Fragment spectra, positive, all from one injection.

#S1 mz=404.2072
387.1795	999	C22H27O6+ loss of NH3
105.0707	798	C8H9+
121.0653	622	C8H9O+
404.2059	395	C22H30NO6+ precursor
267.1229	354	C14H19O5+ loss of C8H11NO
147.0652	152	C6H11O4+
129.0551	106	C6H9O3+
369.1682	90	C22H25O5+ loss of H2O + NH3
281.1015	85	C14H17O6+ loss of C8H13N
93.0709	84	C7H9+
69.0357	73
111.0438	44	C6H7O2+
119.0496	43	C8H7O+
83.0502	27
Interpretation: C22H30NO6+; most likely C22H26O6 as [M+NH4]+. No structure assigned. Confidence 0.99. tR 0.5 min.
Candidates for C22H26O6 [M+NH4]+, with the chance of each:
  Cc1ccc(C2OC3COC(c4ccc(C)cc4)OC3C(C(O)CO)O2)cc1: 47%
  Cc1cccc(C2OC3COC(c4cccc(C)c4)OC3C(C(O)CO)O2)c1: 6%
  Cc1ccccc1C1OC2COC(c3ccccc3C)OC2C(C(O)CO)O1: 5%
  Cc1ccc(C2OCC(C3OC(c4ccc(C)cc4)OC3C(O)CO)O2)cc1: 4%
  something else: 38%

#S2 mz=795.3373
409.1627	999
453.1660	507	C27H26NaO5+
795.3401	305	C44H52NaO12+ precursor
437.1940	119
454.1750	28
380.2166	27
381.2430	25
381.1628	23
455.1650	20
381.1096	18
380.2325	16
381.2224	15
381.2714	14
439.2018	13
Interpretation: The ion is C44H52NaO12+. Confidence 0.96. tR 0.6 min.

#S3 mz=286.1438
286.1434	999	C17H20NO3+ precursor
201.0538	694	C12H9O3+ loss of C5H11N
115.0536	155	C9H7+ loss of C8H13NO3
135.0431	138	C8H7O2+ loss of C9H13NO
143.0478	112
171.0423	100
173.0584	41	C11H9O2+ loss of C6H11NO
159.0445	28	C10H7O2+ loss of C7H13NO
112.0757	13	C6H10NO+ loss of C11H10O2
69.0712	10
151.0976	9
209.1148	8
Interpretation: Putatively Piperine (C17H19NO3, [M+H]+): O=C(C=CC=Cc1ccc2c(c1)OCO2)N1CCCCC1. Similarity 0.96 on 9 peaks. tR 0.6 min.

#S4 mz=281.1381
281.1383	999	C15H21O5+ precursor
135.0804	971	C9H11O+ loss of C6H10O4
133.0648	771	C9H9O+ loss of C6H12O4
107.0861	315	C8H11+ loss of C7H10O5
69.0358	140
147.0642	131	C6H11O4+ loss of C9H10O
129.0545	97	C6H9O3+ loss of C9H12O2
105.0706	94	C8H9+ loss of C7H12O5
91.0554	58	C7H7+ loss of C8H14O5
263.1271	58	C15H19O4+ loss of H2O
119.0850	57	C9H11+ loss of C6H10O5
85.0293	56	C4H5O2+ loss of C11H16O3
111.0438	49	C6H7O2+ loss of C9H14O3
83.0499	46	C5H7O+ loss of C10H14O4
Interpretation: The ion is C15H21O5+. Confidence 0.99. tR 0.8 min.

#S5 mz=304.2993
304.2998	999	C21H38N+ precursor
212.2369	197	C14H30N+ loss of C7H8
91.0547	128	C7H7+
58.0676	30
65.0399	5
Interpretation: Benzododecinium, CCCCCCCCCCCC[N+](C)(C)Cc1ccccc1 or a close isomer (C21H38N, [M]+). Confidence 0.95. tR 0.9 min.
Candidates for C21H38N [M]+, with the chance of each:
  Benzododecinium, CCCCCCCCCCCC[N+](C)(C)Cc1ccccc1: 95%
  something else: 5%

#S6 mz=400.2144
400.2106	999	C23H30NO5+ precursor
133.0642	976	C9H9O+
233.1177	970	C14H17O3+ loss of C9H13NO2
187.1118	819	C13H15O+
88.1128	616
383.1835	393	C23H27O5+ loss of NH3
88.0756	369
159.1160	345	C12H15+
119.0843	287
337.1807	188	C22H25O3+ loss of CH5NO2
169.1021	161	C13H13+
157.1012	135	C12H13+
344.1334	129
249.1111	93	C14H17O4+ loss of C9H13NO
Interpretation: The ion is C23H30NO5+. Confidence 0.99. tR 1.0 min.

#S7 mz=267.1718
98.9849	999	H4O4P+ loss of C12H24
155.0468	218	C4H12O4P+ loss of C8H16
211.1097	207	C8H20O4P+ loss of C4H8
267.1725	204	C12H28O4P+ precursor
80.9749	84
57.0729	25
Interpretation: Tributyl phosphate, CCCCOP(=O)(OCCCC)OCCCC; C12H27O4P, [M+H]+. No standard was run. Confidence 0.92. tR 1.0 min.
Candidates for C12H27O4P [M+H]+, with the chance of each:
  Tributyl phosphate, CCCCOP(=O)(OCCCC)OCCCC: 92%
  something else: 8%

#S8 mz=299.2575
281.2482	999	C18H33O2+ loss of H2O
299.2567	392	C18H35O3+ precursor
186.9994	338
245.2277	253	C18H29+ loss of 3 H2O
263.2369	249	C18H31O+ loss of 2 H2O
130.9383	235
243.0617	144
95.0861	68	C7H11+
83.0849	62	C6H11+
81.0700	57	C6H9+
57.0707	52	C4H9+
253.2518	49	C17H33O+ loss of CH2O2
149.1279	49
123.1162	48	C9H15+ loss of C9H20O3
Interpretation: C18H35O3+; most likely C18H34O3 as [M+H]+. No structure assigned. Confidence 0.96. tR 1.0 min.
Candidates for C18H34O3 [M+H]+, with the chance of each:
  10-Oxooctadecanoic acid, CCCCCCCCC(=O)CCCCCCCCC(=O)O: 16%
  FA 18:1+1O, CCCCCCCCC1OC1CCCCCCCC(=O)O: 7%
  9-Oxooctadecanoic acid, CCCCCCCCCC(=O)CCCCCCCC(=O)O: 4%
  8-oxo-octadecanoic acid, CCCCCCCCCCC(=O)CCCCCCC(=O)O: 4%
  something else: 69%

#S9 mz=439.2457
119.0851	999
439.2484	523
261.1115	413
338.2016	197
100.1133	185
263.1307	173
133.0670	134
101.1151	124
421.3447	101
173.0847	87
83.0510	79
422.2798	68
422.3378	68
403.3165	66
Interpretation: No confident match or formula. tR 1.1 min.

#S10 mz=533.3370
267.1725	999
533.3373	835	C24H55O8P2+ precursor
211.1093	440	C8H20O4P+
98.9855	336
155.0468	303	C4H12O4P+
Interpretation: The ion is C24H55O8P2+. Class: Organic phosphoric acids and derivatives. Confidence 0.93. tR 1.1 min.

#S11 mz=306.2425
219.1734	999	C15H23O+ loss of C4H9NO
306.2432	271	C19H32NO2+ precursor
203.1416	148	C14H19O+ loss of C5H13NO
133.1009	18
161.1338	17
88.1116	17
88.0770	16
289.1225	14
155.0892	11
188.1222	11
143.0890	11
121.1040	10
113.0600	10
Interpretation: The ion is C19H32NO2+. Confidence 0.99. tR 1.2 min.

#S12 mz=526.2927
526.2920	999	C27H45NO7P+ precursor
385.2729	310	C25H37O3+ loss of C2H8NO4P
508.2806	127	C27H43NO6P+ loss of H2O
467.2734	63
354.2828	18
311.2375	13	C22H31O+
427.2108	10
100.1131	10
465.2353	9
104.1067	9
133.1012	8
337.2715	8
119.0839	8
62.0633	7
Interpretation: lysophosphatidylethanolamine; LPE 22:6; C27H44NO7P; [M+H]+. tR 1.3 min.

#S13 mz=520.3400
520.3382	999	C26H51NO7P+ precursor
502.3289	524	C26H49NO6P+ loss of H2O
184.0724	522	C5H15NO4P+
104.1075	168	C5H14NO+
124.9997	65	C2H6O4P+
337.2737	58	C21H37O3+ loss of C5H14NO4P
86.0977	41
258.1094	41	C8H21NO6P+
518.6829	39
443.2553	34	C23H40O6P+ loss of C3H11NO
166.0624	27	C5H13NO3P+
60.0837	13
503.2519	9
163.0149	6
Interpretation: Fragments are those of a lysophosphatidylcholine. Mass fits LPC 18:2, C26H50NO7P, as [M+H]+. tR 1.3 min.

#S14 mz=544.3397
544.3385	999	C28H51NO7P+ precursor
184.0732	342	C5H15NO4P+
526.3297	190	C28H49NO6P+ loss of H2O
104.1080	87	C5H14NO+
485.2525	25
124.9995	19	C2H6O4P+
86.0982	14
542.6038	13
258.1113	10
166.0623	8
484.2541	6
Interpretation: [M+H]+ of LPC 20:4, C28H50NO7P (rule-based lipid annotation). tR 1.3 min.

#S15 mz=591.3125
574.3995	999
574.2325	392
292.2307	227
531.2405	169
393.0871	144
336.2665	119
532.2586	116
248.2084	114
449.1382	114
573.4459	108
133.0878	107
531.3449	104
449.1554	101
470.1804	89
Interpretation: Unassigned. tR 1.4 min.

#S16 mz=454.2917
454.2956	999	C21H45NO7P+ precursor
100.1125	632	C6H14N+
437.3476	546
283.1773	382
313.2745	208	C19H37O3+ loss of C2H8NO4P
133.0874	111	C9H11N+•
89.0604	88	C4H9O2+
221.1166	73	C13H17O3+
83.0863	59	C6H11+
239.1475	46
177.1106	46
287.2597	43	C17H35O3+ loss of C4H10NO4P
437.2819	38
55.0557	35
Interpretation: Lipid: LPE 16:0 (C21H44NO7P, [M+H]+). tR 1.4 min.

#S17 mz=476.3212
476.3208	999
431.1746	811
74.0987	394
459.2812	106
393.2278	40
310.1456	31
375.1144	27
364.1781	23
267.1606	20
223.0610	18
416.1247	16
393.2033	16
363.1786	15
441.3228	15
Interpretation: Unknown. tR 1.4 min.

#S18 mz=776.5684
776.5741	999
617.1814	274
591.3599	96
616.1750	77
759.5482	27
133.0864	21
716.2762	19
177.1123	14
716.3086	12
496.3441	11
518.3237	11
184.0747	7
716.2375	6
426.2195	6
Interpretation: Not annotated. tR 1.5 min.

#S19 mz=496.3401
496.3390	999	C24H51NO7P+ precursor
184.0725	657	C5H15NO4P+
478.3293	605	C24H49NO6P+ loss of H2O
104.1074	201	C5H14NO+
313.2743	108	C19H37O3+ loss of C5H14NO4P
124.9998	86	C2H6O4P+
86.0977	53
258.1102	47	C8H21NO6P+
419.2562	46	C21H40O6P+ loss of C3H11NO
494.7616	42
166.0626	37	C5H13NO3P+
60.0836	17
163.0150	9
71.0750	7
Interpretation: Fragments are those of a lysophosphatidylcholine. Mass fits LPC 16:0, C24H50NO7P, as [M+H]+. tR 1.6 min.

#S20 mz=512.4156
512.4156	999	C26H58NO8+ precursor
327.2015	630	C14H31O8+ loss of C12H27N
495.3904	160	C26H55O8+ loss of NH3
133.0856	157	C6H13O3+
89.0607	80	C4H9O2+
177.1117	77	C8H17O4+
283.1748	28	C12H27O7+
221.1384	26	C10H21O5+
239.1481	21
477.3938	10
510.7838	10
309.1900	7
459.3861	7
195.1217	6
Interpretation: C26H58NO8+; most likely C26H54O8 as [M+NH4]+. No structure assigned. Confidence 0.97. tR 1.6 min.
Candidates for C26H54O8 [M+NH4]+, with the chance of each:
  Dodecylheptaglycol, CCCCCCCCCCCCOCCOCCOCCOCCOCCOCCOCCO: 18%
  CCCCCCCCCCC(C)OCCOCCOCCOCCOCCOCCOCCO (in silico): 7%
  CCCCCCCC(CCCC)OCCOCCOCCOCCOCCOCCOCCO: 6%
  something else: 69%

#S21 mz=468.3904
468.3894	999	C24H54NO7+ precursor
283.1754	886	C12H27O7+ loss of C12H27N
451.3634	338	C24H51O7+ loss of NH3
133.0861	209
89.0608	129
177.1120	114
239.1487	35
195.1223	28
221.1384	13
Interpretation: C24H54NO7+; most likely C24H50O7 as [M+NH4]+. No structure assigned. Class: Organooxygen compounds. Confidence 0.98. tR 1.7 min.
Candidates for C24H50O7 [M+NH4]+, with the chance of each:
  Hexaethylene glycol monododecyl ether, CCCCCCCCCCCCOCCOCCOCCOCCOCCOCCO: 45%
  CCCCCCCCCCC(C)OCCOCCOCCOCCOCCOCCO (in silico): 4%
  CCCCCCCC(CCCC)OCCOCCOCCOCCOCCOCCO: 3%
  something else: 48%

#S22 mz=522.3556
522.3537	999	C26H53NO7P+ precursor
184.0729	516	C5H15NO4P+
504.3444	292	C26H51NO6P+ loss of H2O
104.1080	115	C5H14NO+
339.2895	39	C21H39O3+ loss of C5H14NO4P
125.0002	36	C2H6O4P+
86.0977	24
520.6932	20
258.1098	19
445.2703	16
166.0621	12
435.1685	10
477.2141	9
60.0833	8
Interpretation: Level 3: LPC 18:1 | C26H52NO7P | [M+H]+. tR 1.7 min.

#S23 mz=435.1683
435.1682	999	C19H33O7P2+ precursor
229.0015	347	C5H11O6P2+
183.0420	208
165.0303	108	C5H10O4P+
379.1094	98	C15H25O7P2+ loss of C4H8
117.0094	54
147.0216	40	C5H8O3P+
417.1607	29	C19H31O6P2+ loss of H2O
375.1711	19
361.0943	19	C15H23O6P2+ loss of C4H10O
215.0853	16	C17H11+
375.1869	16
129.0078	15
399.3266	14
Interpretation: C19H33O7P2+; most likely C19H32O7P2 as [M+H]+. No structure assigned. Class: Benzene and substituted derivatives. Confidence 0.93. tR 1.8 min.
Candidates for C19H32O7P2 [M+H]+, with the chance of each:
  CC(C)(C)c1ccc(OP2OCC(CO)(COP(O)O)CO2)c(C(C)(C)C)c1 (in silico): 20%
  something else: 80%

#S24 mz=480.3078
480.3095	999	C23H47NO7P+ precursor
339.2896	540	C21H39O3+ loss of C2H8NO4P
462.3000	154	C23H45NO6P+ loss of H2O
308.2937	33	C20H38NO+ loss of C3H9O6P
419.2593	23
265.2547	11
100.1127	11
155.0103	9
198.0478	6
124.9993	6
104.1053	6
283.1768	6
Interpretation: Lipid: LPE 18:1 (C23H46NO7P, [M+H]+). tR 1.8 min.

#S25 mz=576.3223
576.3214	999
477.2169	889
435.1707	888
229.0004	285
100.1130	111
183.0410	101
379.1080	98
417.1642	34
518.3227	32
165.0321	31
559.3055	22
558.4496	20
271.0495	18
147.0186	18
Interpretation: No annotation. tR 1.8 min.

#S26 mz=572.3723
572.3721	999	C30H55NO7P+ precursor
184.0722	133	C5H15NO4P+
554.3613	58	C30H53NO6P+ loss of H2O
373.2318	53
372.2356	47
104.1083	24
371.2288	20
133.0865	16
555.4345	16
177.1123	10
124.9992	9	C2H6O4P+
89.0605	7
179.1201	6
295.2227	6
Interpretation: Level 3: LPC 22:4 | C30H54NO7P | [M+H]+. tR 1.8 min.

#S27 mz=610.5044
575.4673	999	C36H63O5+ loss of H2O + NH3
593.4807	627	C36H65O6+ loss of NH3
557.4565	478	C36H61O4+ loss of 2 H2O + NH3
610.5073	349	C36H68NO6+ precursor
511.3606	148
279.2313	128	C18H31O2+
403.3583	96	C27H47O2+
435.3503	92
389.3442	82	C26H45O2+
539.4466	78	C36H59O3+ loss of H9NO3
510.3564	63
521.4372	45	C36H57O2+ loss of H11NO4
184.0723	38
277.2186	34
Interpretation: C36H68NO6+; most likely C36H64O6 as [M+NH4]+. No structure assigned. Confidence 0.97. tR 1.9 min.

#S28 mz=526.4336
526.4299	999	C27H60NO8+ precursor
327.2011	950	C14H31O8+ loss of C13H29N
133.0861	314
509.4053	247	C27H57O8+ loss of NH3
177.1118	160
89.0611	142
509.1829	96
283.1747	56	C12H27O7+
221.1375	48
239.1481	45	C10H23O6+
453.1248	32
524.7573	19
309.1893	16
223.0518	15
Interpretation: C27H60NO8+; most likely C27H56O8 as [M+NH4]+. No structure assigned. Confidence 0.92. tR 2.0 min.

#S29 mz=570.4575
570.4581	999	C29H64NO9+ precursor
371.2283	301	C16H35O9+ loss of C13H29N
553.4309	104	C29H61O9+ loss of NH3
133.0859	76	C6H13O3+
512.3630	60
177.1124	46	C8H17O4+
89.0611	34
327.2023	17	C14H31O8+
540.3175	15
511.2780	11
221.1384	11
283.1736	9
353.2159	9
511.3534	8
Interpretation: C29H64NO9+; most likely C29H60O9 as [M+NH4]+. No structure assigned. Class: Organooxygen compounds. Confidence 0.96. tR 2.0 min.
Candidates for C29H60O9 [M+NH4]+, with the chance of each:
  CCCCCCCCCCCC(C)OCCOCCOCCOCCOCCOCCOCCOCCO: 23%
  CCCCCCCCCCCCCOCCOCCOCCOCCOCCOCCOCCOCCO: 6%
  CCCCCCC(CCCCCC)OCCOCCOCCOCCOCCOCCOCCOCCO (in silico): 3%
  something else: 68%

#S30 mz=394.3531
195.1229	999	C8H19O5+ loss of C13H29N
377.3277	677	C21H45O5+ loss of NH3
394.3537	490	C21H48NO5+ precursor
133.0858	205
89.0610	167
177.1119	66
151.0973	43	C6H15O4+
107.0712	15
Interpretation: C21H48NO5+; most likely C21H44O5 as [M+NH4]+. No structure assigned. Confidence 0.95. tR 2.2 min.
Candidates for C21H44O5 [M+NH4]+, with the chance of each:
  2-[2-[2-(2-tridecoxyethoxy)ethoxy]ethoxy]ethanol, CCCCCCCCCCCCCOCCOCCOCCOCCO: 26%
  2-[2-[2-[2-(11-methyldodecoxy)ethoxy]ethoxy]ethoxy]ethanol, CC(C)CCCCCCCCCCOCCOCCOCCOCCO: 3%
  something else: 71%

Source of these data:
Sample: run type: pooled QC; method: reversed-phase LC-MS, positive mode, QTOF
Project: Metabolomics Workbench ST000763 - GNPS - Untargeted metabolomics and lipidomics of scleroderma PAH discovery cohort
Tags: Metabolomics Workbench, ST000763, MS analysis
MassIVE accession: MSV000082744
